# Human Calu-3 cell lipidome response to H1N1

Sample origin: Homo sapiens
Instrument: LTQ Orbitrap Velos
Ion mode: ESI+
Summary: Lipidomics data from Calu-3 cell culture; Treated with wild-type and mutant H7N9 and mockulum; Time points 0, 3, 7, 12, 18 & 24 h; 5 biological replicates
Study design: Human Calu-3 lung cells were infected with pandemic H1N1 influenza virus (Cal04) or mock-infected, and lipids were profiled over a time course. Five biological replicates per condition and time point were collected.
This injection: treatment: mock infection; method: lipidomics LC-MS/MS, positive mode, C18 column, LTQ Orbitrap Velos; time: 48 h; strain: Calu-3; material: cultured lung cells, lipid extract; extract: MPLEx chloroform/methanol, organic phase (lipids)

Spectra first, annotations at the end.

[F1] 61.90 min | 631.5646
{95.0857, 1461} <C7H11+>
{121.1012, 1609} <C9H13+>
{203.1793, 3332} <C15H23+>
{217.1948, 2644} <C16H25+>
{264.2684, 3769}
{265.2715, 1946}
{297.2575, 2376} <C22H33+>
{315.2681, 9999} <C22H35O+>
{389.3048, 2600} <C25H41O3+>
{631.5598, 3618} <precursor>
[F2] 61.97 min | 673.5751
{95.0856, 1559} <C7H11+>
{109.1012, 1133} <C8H13+>
{121.1012, 1162} <C9H13+>
{133.1010, 908} <C10H13+>
{203.1792, 2617} <C15H23+>
{217.1947, 1970} <C16H25+>
{297.2572, 2297} <C22H33+>
{315.2678, 9999} <C22H35O+>
{341.3048, 6581} <C21H41O3+>
{389.3047, 2717} <C25H41O3+>
[F3] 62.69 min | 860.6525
{91.0544, 1534} <C7H7+>
{93.0700, 1615} <C7H9+>
{95.0856, 1407} <C7H11+>
{105.0698, 1025} <C8H9+>
{107.0854, 995} <C8H11+>
{119.0856, 1208} <C9H11+>
{184.0729, 9999} <C5H15NO4P+>
{376.3934, 3010} <C26H50N+>
{387.2891, 4985} <C25H39O3+>
{474.3701, 1371} <C26H53NO4P+>
[F4] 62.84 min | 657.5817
{95.0856, 1216} <C7H11+>
{159.1167, 982} <C12H15+>
{173.1323, 1023} <C13H17+>
{201.1634, 2231} <C15H21+>
{215.1792, 2154} <C16H23+>
{295.2419, 2012} <C22H31+>
{313.2523, 9999} <C22H33O+>
{331.2629, 1031} <C22H35O2+>
{387.2894, 2494} <C25H39O3+>
{657.5801, 5229} <precursor>
[F5] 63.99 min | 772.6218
{184.0743, 9999} <C5H15NO4P+>
{504.5583, 388}
{550.3839, 790}
{697.7456, 988}
{754.8759, 1413}
{764.7161, 1092}

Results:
F1 (631.5646): Ion formula C41H75O4+; adduct and structure open.
F2 (673.5751): Likely formula C43H76O5 ([M+H]+, ion C43H77O5+). Likely class: Glycerolipids.
F3 (860.6525): Ion formula C51H91NO7P+; adduct and structure open.
F4 (657.5817): Ion formula C43H77O4+; adduct and structure open.
F5 (772.6218): ether phosphatidylcholine; PC O-36:2; C44H86NO7P; [M+H]+. Sum composition; the individual chains are not resolved.
